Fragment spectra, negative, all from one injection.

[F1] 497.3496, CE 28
mz:89.0247 ab:1.00 (C3H5O3-)
mz:112.9856 ab:0.81
mz:87.0088 ab:0.55 (C3H3O3-)
mz:59.0140 ab:0.53 (C2H3O2-)
mz:61.9882 ab:0.42
mz:73.0288 ab:0.37 (C3H5O2-)
mz:68.9949 ab:0.32
mz:97.0658 ab:0.29 (C6H9O-)
mz:57.0349 ab:0.29 (C3H5O-)
mz:479.3775 ab:0.28
mz:99.0457 ab:0.25 (C5H7O2-)
mz:57.0380 ab:0.24
mz:160.8799 ab:0.20
mz:94.1265 ab:0.19
What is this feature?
Composition C28H49O7-; not identified further. Another ion of the same compound would help confirm this. Observed at 5.0 min.

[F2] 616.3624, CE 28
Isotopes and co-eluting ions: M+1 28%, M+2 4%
mz:331.2651 ab:1.00 (C22H35O2-)
mz:556.3414 ab:0.60 (C29H51NO7P- (C2H4O2 lost))
mz:281.2494 ab:0.17 (C18H33O2-)
mz:61.9882 ab:0.13
mz:112.9858 ab:0.10
mz:557.3405 ab:0.08
mz:332.2691 ab:0.07
mz:478.2931 ab:0.07 (C23H45NO7P- (C8H10O2 lost))
mz:242.0798 ab:0.05 (C7H17NO6P-)
mz:275.0874 ab:0.04
mz:216.2011 ab:0.04
mz:331.2195 ab:0.04
mz:78.9587 ab:0.03
mz:152.9961 ab:0.03
Annotation?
LPC 22:4, C30H54NO7P, [M+HCOO]-; lysophosphatidylcholine by its class-specific fragments. The chain is known only by its carbons and double bonds. Observed at 5.1 min.

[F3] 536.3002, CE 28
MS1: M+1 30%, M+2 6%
mz:101.0247 ab:1.00 (C4H5O3-)
mz:255.2333 ab:0.45 (C16H31O2-)
mz:536.3011 ab:0.29 (precursor)
mz:452.2788 ab:0.14 (C21H43NO7P- (C4H4O2 lost))
mz:196.0383 ab:0.05 (C5H11NO5P-)
Annotation?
Composition C25H47NO9P-; not identified further. Likely class: Glycerophospholipids. Observed at 5.5 min.

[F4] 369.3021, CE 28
mz:369.3038 ab:1.00 (precursor)
mz:351.2917 ab:0.23 (C22H39O3- (H2O lost))
mz:59.0141 ab:0.08 (C2H3O2-)
mz:300.9529 ab:0.07
mz:323.2992 ab:0.06
mz:112.9858 ab:0.06
mz:87.0089 ab:0.06 (C3H3O3-)
mz:307.3033 ab:0.05
mz:300.9880 ab:0.04
mz:311.2252 ab:0.03
mz:57.0349 ab:0.03 (C3H5O-)
mz:160.9622 ab:0.03
mz:73.0291 ab:0.03 (C3H5O2-)
mz:94.1253 ab:0.03
What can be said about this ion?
Composition C22H41O4-; not identified further. Observed at 5.1 min.

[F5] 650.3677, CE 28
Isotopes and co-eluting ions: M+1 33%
mz:281.2492 ab:1.00 (C18H33O2-)
mz:650.3673 ab:0.74 (precursor)
mz:590.3471 ab:0.29 (C29H53NO9P- (C2H4O2 lost))
mz:255.2336 ab:0.28 (C16H31O2-)
mz:95.0506 ab:0.27 (C6H7O-)
mz:83.0501 ab:0.26 (C5H7O-)
mz:139.0404 ab:0.24 (C7H7O3-)
mz:478.2946 ab:0.18 (C23H45NO7P- (C8H12O4 lost))
mz:127.0402 ab:0.15 (C6H7O3-)
mz:61.9883 ab:0.13
mz:97.0298 ab:0.11 (C5H5O2-)
mz:196.0383 ab:0.11 (C5H11NO5P-)
mz:101.0249 ab:0.08 (C4H5O3-)
mz:480.3083 ab:0.07
What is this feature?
Composition C31H57NO11P-; not identified further. Likely class: Glycerophospholipids. Observed at 5.6 min.

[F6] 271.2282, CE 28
mz:271.2275 ab:1.00 (precursor)
mz:225.2228 ab:0.24 (C15H29O- (CH2O2 lost))
mz:59.0141 ab:0.11 (C2H3O2-)
mz:87.0087 ab:0.05 (C3H3O3- (C13H28 lost))
mz:57.0347 ab:0.05 (C3H5O-)
mz:73.0288 ab:0.05 (C3H5O2- (C13H26O lost))
mz:213.1495 ab:0.04 (C12H21O3- (C4H10 lost))
mz:253.1814 ab:0.03
mz:225.1856 ab:0.03 (C14H25O2- (C2H6O lost))
mz:97.0661 ab:0.03 (C6H9O- (C10H22O2 lost))
mz:99.0452 ab:0.02 (C5H7O2- (C11H24O lost))
mz:253.2155 ab:0.02
mz:209.1905 ab:0.02 (C14H25O- (C2H6O2 lost))
mz:227.1283 ab:0.02
Best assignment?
Composition C16H31O3-; not identified further. Likely class: Fatty Acyls. Observed at 5.2 min.

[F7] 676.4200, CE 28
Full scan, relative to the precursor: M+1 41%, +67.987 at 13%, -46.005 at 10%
mz:215.1291 ab:1.00 (C11H19O4-)
mz:676.4200 ab:0.49 (precursor)
mz:281.2490 ab:0.47 (C18H33O2-)
mz:255.2334 ab:0.15 (C16H31O2-)
mz:61.9882 ab:0.09
mz:112.9859 ab:0.07
mz:109.0660 ab:0.06 (C7H9O-)
mz:213.1023 ab:0.05
mz:616.3597 ab:0.05
mz:300.9745 ab:0.05
mz:140.0120 ab:0.04 (C2H7NO4P-)
mz:282.2532 ab:0.04
mz:213.0776 ab:0.04 (C10H13O5-)
mz:480.3096 ab:0.04
Annotation?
Composition C34H63NO10P-; not identified further. Likely class: Glycerophospholipids. Observed at 5.7 min.

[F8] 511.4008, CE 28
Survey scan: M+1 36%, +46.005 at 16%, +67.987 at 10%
mz:511.4014 ab:1.00 (precursor)
mz:339.2913 ab:0.92 (C21H39O3- (C9H16O3 lost))
mz:57.0348 ab:0.30 (C3H5O-)
mz:395.3168 ab:0.29 (C24H43O4- (C6H12O2 lost))
mz:113.0612 ab:0.21 (C6H9O2-)
mz:379.3224 ab:0.21 (C24H43O3- (C6H12O3 lost))
mz:59.0141 ab:0.12 (C2H3O2-)
mz:112.9859 ab:0.10
mz:367.3224 ab:0.08 (C23H43O3- (C7H12O3 lost))
mz:73.0287 ab:0.07 (C3H5O2-)
mz:493.3902 ab:0.07 (C30H53O5- (H2O lost))
mz:68.9949 ab:0.06
mz:339.3370 ab:0.06
mz:287.2875 ab:0.06
Which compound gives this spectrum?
C30H55O6-; most likely C30H56O6 as [M-H]-. No structure assigned. Observed at 5.5 min.

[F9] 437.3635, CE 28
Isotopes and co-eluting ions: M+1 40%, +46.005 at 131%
mz:437.3655 ab:1.00 (precursor)
mz:255.2331 ab:0.07 (C16H31O2- (C11H18O2 lost))
mz:300.9632 ab:0.03
mz:393.3388 ab:0.03 (C25H45O3- (C2H4O lost))
mz:419.3576 ab:0.02
mz:139.1131 ab:0.02 (C9H15O-)
mz:73.0290 ab:0.01 (C3H5O2-)
mz:57.0347 ab:0.01 (C3H5O-)
mz:266.0938 ab:0.01
mz:111.9556 ab:0.01
mz:59.0707 ab:0.01
What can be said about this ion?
Composition C27H49O4-; not identified further. Observed at 5.5 min.

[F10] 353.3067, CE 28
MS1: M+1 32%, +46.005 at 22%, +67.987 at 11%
mz:353.3074 ab:1.00 (precursor)
mz:309.3178 ab:0.02 (C21H41O- (CO2 lost))
mz:57.0347 ab:0.02 (C3H5O-)
mz:309.2794 ab:0.02 (C20H37O2- (C2H4O lost))
mz:293.2846 ab:0.01 (C20H37O- (C2H4O2 lost))
mz:215.8790 ab:0.01
mz:83.0499 ab:0.01 (C5H7O-)
mz:311.2590 ab:0.01 (C19H35O3- (C3H6 lost))
mz:291.2677 ab:0.01
mz:59.0142 ab:0.01 (C2H3O2-)
mz:88.9061 ab:0.01
mz:300.9521 ab:0.01
mz:311.7614 ab:0.01
mz:237.2297 ab:0.01
Best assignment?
Composition C22H41O3-; not identified further. Observed at 5.6 min.

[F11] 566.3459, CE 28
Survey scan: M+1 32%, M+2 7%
mz:281.2492 ab:1.00 (C18H33O2-)
mz:506.3257 ab:0.44 (C25H49NO7P- (C2H4O2 lost))
mz:282.2531 ab:0.07
mz:566.3461 ab:0.06 (precursor)
mz:507.3326 ab:0.04
Best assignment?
Level 3: LPC 18:1 | C26H52NO7P | [M+HCOO]-. Double-bond position and branching are not determined. Observed at 5.2 min.

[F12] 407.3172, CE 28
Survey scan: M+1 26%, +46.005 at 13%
mz:407.3176 ab:1.00 (precursor)
mz:363.3280 ab:0.54 (C24H43O2- (CO2 lost))
mz:364.3303 ab:0.04
mz:300.9755 ab:0.02
mz:389.3075 ab:0.02
Best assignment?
Composition C25H43O4-; not identified further. Observed at 5.3 min.

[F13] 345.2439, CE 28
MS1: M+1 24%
mz:59.0141 ab:1.00 (C2H3O2-)
mz:345.2442 ab:0.79 (precursor)
Identity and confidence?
Tentative composition C22H33O3-. Observed at 5.3 min.

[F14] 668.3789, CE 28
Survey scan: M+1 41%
mz:255.2330 ab:1.00 (C16H31O2-)
mz:608.3577 ab:0.85 (C29H55NO10P- (C2H4O2 lost))
mz:101.0247 ab:0.72 (C4H5O3-)
mz:281.2494 ab:0.65 (C18H33O2-)
mz:83.0501 ab:0.46 (C5H7O-)
mz:61.9884 ab:0.44
mz:112.9863 ab:0.42
mz:152.9957 ab:0.19 (C3H6O5P-)
mz:300.9587 ab:0.18
mz:68.9948 ab:0.18
mz:78.9588 ab:0.17 (O3P-)
mz:590.3411 ab:0.16
mz:127.0407 ab:0.14 (C6H7O3-)
mz:100.9340 ab:0.13
Annotation?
Composition C31H59NO12P-; not identified further. Likely class: Glycerophospholipids. Observed at 5.5 min.

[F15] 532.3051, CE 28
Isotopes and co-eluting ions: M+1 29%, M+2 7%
mz:152.9962 ab:1.00 (C3H6O5P-)
mz:532.3054 ab:0.87 (precursor)
mz:281.2491 ab:0.67 (C18H33O2-)
mz:250.0488 ab:0.11 (C8H13NO6P-)
mz:78.9588 ab:0.11 (O3P-)
mz:61.9883 ab:0.10
mz:112.9862 ab:0.09
mz:68.9950 ab:0.04
mz:300.9816 ab:0.04
mz:152.1021 ab:0.03
mz:481.1401 ab:0.03
What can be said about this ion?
Tentative composition C26H47NO8P-. Observed at 5.1 min.

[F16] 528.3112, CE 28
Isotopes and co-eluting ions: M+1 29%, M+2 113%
mz:331.2652 ab:1.00 (C22H35O2- (C5H12NO5P lost))
mz:528.3105 ab:0.49 (precursor)
mz:332.2687 ab:0.07
mz:214.0491 ab:0.06 (C5H13NO6P-)
Best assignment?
lysophosphatidylethanolamine; LPE 22:4; C27H48NO7P; [M-H]-. The chain is known only by its carbons and double bonds. Observed at 5.3 min.

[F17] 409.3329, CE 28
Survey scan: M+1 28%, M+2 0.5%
mz:409.3333 ab:1.00 (precursor)
mz:365.3434 ab:0.19 (C24H45O2- (CO2 lost))
mz:391.3230 ab:0.15 (C25H43O3- (H2O lost))
mz:347.3327 ab:0.04 (C24H43O- (CH2O3 lost))
mz:366.3471 ab:0.02
mz:392.3267 ab:0.02
mz:300.9580 ab:0.01
mz:213.0095 ab:0.01
mz:213.0334 ab:0.01
Annotation?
Composition C25H45O4-; not identified further. Observed at 5.6 min.

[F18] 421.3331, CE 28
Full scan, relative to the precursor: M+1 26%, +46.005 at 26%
mz:421.3331 ab:1.00 (precursor)
mz:57.0348 ab:0.67 (C3H5O-)
mz:377.3430 ab:0.31 (C25H45O2- (CO2 lost))
mz:307.3002 ab:0.16 (C21H39O- (C5H6O3 lost))
mz:213.1999 ab:0.09
mz:319.2998 ab:0.09
mz:335.3328 ab:0.08 (C23H43O- (C3H2O3 lost))
mz:300.9762 ab:0.04
mz:378.3461 ab:0.03
mz:113.0616 ab:0.03 (C6H9O2-)
mz:59.0143 ab:0.03
mz:229.7565 ab:0.02
mz:109.0667 ab:0.02
Identity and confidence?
C26H45O4-; most likely C26H46O4 as [M-H]-. No structure assigned. Observed at 5.6 min.

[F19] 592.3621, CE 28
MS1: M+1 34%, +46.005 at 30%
mz:307.2652 ab:1.00 (C20H35O2-)
mz:532.3416 ab:0.56 (C27H51NO7P- (C2H4O2 lost))
mz:224.0698 ab:0.10 (C7H15NO5P-)
mz:592.3591 ab:0.08 (precursor)
mz:255.2325 ab:0.06 (C16H31O2-)
mz:308.2683 ab:0.06
mz:61.9882 ab:0.05
mz:78.9587 ab:0.05 (O3P-)
mz:129.0560 ab:0.05 (C6H9O3-)
mz:533.3476 ab:0.04
mz:112.9859 ab:0.04
mz:281.2499 ab:0.03
Annotation?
lysophosphatidylcholine; LPC 20:2; C28H54NO7P; [M+HCOO]-. Observed at 5.6 min.

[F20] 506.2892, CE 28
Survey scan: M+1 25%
mz:281.2491 ab:1.00 (C18H33O2-)
mz:282.2523 ab:0.06
Which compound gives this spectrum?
C24H45NO8P-; most likely C24H46NO8P as [M-H]-. No structure assigned. Likely class: Glycerophospholipids. Observed at 5.2 min.
Possible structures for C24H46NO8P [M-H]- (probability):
  CCCCCCCCC=CCCCCCCCC(=O)OCC(O)COP(=O)(O)OCCNC=O (in silico): 7%
  CCCCCCCCC=CCCCCCCCC(=O)OCC(C)OP(=O)(O)OCC(N)C(=O)O: 4%
  none of these: 89%

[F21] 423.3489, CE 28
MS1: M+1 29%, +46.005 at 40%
mz:423.3492 ab:1.00 (precursor)
mz:379.3600 ab:0.17 (C25H47O2- (CO2 lost))
mz:57.0348 ab:0.04 (C3H5O-)
mz:405.3369 ab:0.02 (C26H45O3- (H2O lost))
mz:83.0500 ab:0.02 (C5H7O-)
mz:71.0497 ab:0.01 (C4H7O-)
mz:300.9676 ab:0.01
mz:61.9882 ab:0.01
mz:387.2061 ab:0.01
mz:338.6553 ab:0.01
mz:70.9218 ab:0.01
mz:75.9473 ab:0.01
mz:146.8302 ab:0.01
What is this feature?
C26H47O4-; most likely C26H48O4 as [M-H]-. No structure assigned. Likely class: Fatty Acyls. Observed at 5.5 min.

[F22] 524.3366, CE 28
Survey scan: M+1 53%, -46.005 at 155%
mz:464.3153 ab:1.00 (C23H47NO6P- (C2H4O2 lost))
mz:299.2602 ab:0.35 (C18H35O3-)
mz:224.0696 ab:0.27 (C7H15NO5P-)
mz:78.9587 ab:0.21 (O3P-)
mz:524.3316 ab:0.16 (precursor)
mz:152.9964 ab:0.15 (C3H6O5P-)
mz:253.2537 ab:0.10 (C17H33O-)
mz:465.3143 ab:0.09
mz:212.8843 ab:0.07
mz:112.9859 ab:0.04
Which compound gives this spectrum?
Composition C25H51NO8P-; not identified further. Likely class: Glycerophospholipids. Observed at 5.6 min.

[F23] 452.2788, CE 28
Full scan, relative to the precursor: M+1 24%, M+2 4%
mz:255.2332 ab:1.00 (C16H31O2- (C5H12NO5P lost))
mz:452.2790 ab:0.47 (precursor)
mz:196.0384 ab:0.09 (C5H11NO5P-)
mz:256.2366 ab:0.06
mz:78.9587 ab:0.04
Which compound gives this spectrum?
LPE 16:0, C21H44NO7P, [M-H]-; lysophosphatidylethanolamine by its class-specific fragments. The spectrum gives chain length, not branching or attachment site. Observed at 5.4 min.

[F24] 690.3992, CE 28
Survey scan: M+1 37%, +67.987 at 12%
mz:255.2331 ab:1.00 (C16H31O2-)
mz:123.0819 ab:0.92 (C8H11O-)
mz:630.3788 ab:0.87 (C32H57NO9P- (C2H4O2 lost))
mz:480.3105 ab:0.33 (C23H47NO7P-)
mz:112.9860 ab:0.31
mz:61.9881 ab:0.20
mz:69.0337 ab:0.19
mz:690.3942 ab:0.14 (precursor)
mz:631.3762 ab:0.10
mz:167.0714 ab:0.10 (C9H11O3-)
mz:152.9964 ab:0.09 (C3H6O5P-)
mz:300.9825 ab:0.09
mz:281.2498 ab:0.09 (C18H33O2-)
mz:224.0703 ab:0.08 (C7H15NO5P-)
Which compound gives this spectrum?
Composition C34H61NO11P-; not identified further. Likely class: Glycerophospholipids. Observed at 5.7 min.

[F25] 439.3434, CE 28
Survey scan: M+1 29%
mz:439.3414 ab:1.00 (precursor)
mz:59.0141 ab:0.42 (C2H3O2-)
mz:87.0088 ab:0.15 (C3H3O3-)
mz:393.3397 ab:0.14
mz:421.3283 ab:0.11
mz:377.3446 ab:0.11 (C25H45O2- (CH2O3 lost))
mz:403.3237 ab:0.10 (C26H43O3- (2 H2O lost))
mz:300.9656 ab:0.09
mz:353.3074 ab:0.07 (C22H41O3- (C4H6O2 lost))
mz:57.0347 ab:0.04 (C3H5O-)
mz:379.3216 ab:0.04 (C24H43O3- (C2H4O2 lost))
mz:381.2964 ab:0.04
mz:378.3405 ab:0.03
mz:73.0288 ab:0.03 (C3H5O2-)
Identity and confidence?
Composition C26H47O5-; not identified further. Observed at 5.4 min.

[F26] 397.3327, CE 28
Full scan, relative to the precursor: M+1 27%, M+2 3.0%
mz:397.3333 ab:1.00 (precursor)
mz:351.3278 ab:0.33 (C23H43O2- (CH2O2 lost))
mz:352.3310 ab:0.03
mz:379.3239 ab:0.02
mz:57.0347 ab:0.01 (C3H5O-)
mz:339.2909 ab:0.01 (C21H39O3- (C3H6O lost))
Which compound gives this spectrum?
Composition C24H45O4-; not identified further. Observed at 5.4 min.

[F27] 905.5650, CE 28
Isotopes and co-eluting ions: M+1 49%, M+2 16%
mz:255.2332 ab:1.00 (C16H31O2-)
mz:452.2788 ab:0.82 (C21H43NO7P-)
mz:196.0382 ab:0.10 (C5H11NO5P-)
mz:453.2821 ab:0.07
mz:256.2364 ab:0.05
Identity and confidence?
Composition C42H87N2O14P2-; not identified further. Observed at 5.4 min.

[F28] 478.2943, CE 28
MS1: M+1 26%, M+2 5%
mz:281.2491 ab:1.00 (C18H33O2- (C5H12NO5P lost))
mz:478.2944 ab:0.42 (precursor)
mz:196.0381 ab:0.10 (C5H11NO5P-)
mz:282.2522 ab:0.08
mz:78.9587 ab:0.05 (O3P-)
mz:140.0122 ab:0.04
What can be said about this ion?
Fragments are those of a lysophosphatidylethanolamine. Mass fits LPE 18:1, C23H46NO7P, as [M-H]-. Observed at 5.6 min.

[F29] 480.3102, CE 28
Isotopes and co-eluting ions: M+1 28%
mz:255.2333 ab:1.00 (C16H31O2-)
mz:480.3103 ab:0.41 (precursor)
mz:224.0697 ab:0.09 (C7H15NO5P-)
mz:256.2361 ab:0.05
mz:78.9587 ab:0.05 (O3P-)
What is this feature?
Composition C23H47NO7P-; not identified further. Likely class: Glycerophospholipids. Observed at 5.2 min.

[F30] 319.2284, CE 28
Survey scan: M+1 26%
mz:319.2286 ab:1.00 (precursor)
mz:217.1963 ab:0.05 (C16H25- (C4H6O3 lost))
mz:273.2222 ab:0.05 (C19H29O- (CH2O2 lost))
mz:177.1649 ab:0.04 (C13H21- (C7H10O3 lost))
mz:163.1494 ab:0.04 (C12H19- (C8H12O3 lost))
mz:300.9703 ab:0.03
mz:273.1331 ab:0.02
mz:301.2210 ab:0.02
mz:72.9925 ab:0.01 (C2HO3-)
mz:97.0655 ab:0.01 (C6H9O-)
mz:71.0131 ab:0.01 (C3H3O2-)
mz:188.9242 ab:0.01
mz:304.1834 ab:0.01
mz:154.8887 ab:0.01
Annotation?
Composition C20H31O3-; not identified further. Observed at 5.4 min.

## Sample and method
Species: Mus musculus
Acquired on: Thermo Q Exactive HF hybrid Orbitrap
Run details: medium: standard chow diet; material: liver
Project: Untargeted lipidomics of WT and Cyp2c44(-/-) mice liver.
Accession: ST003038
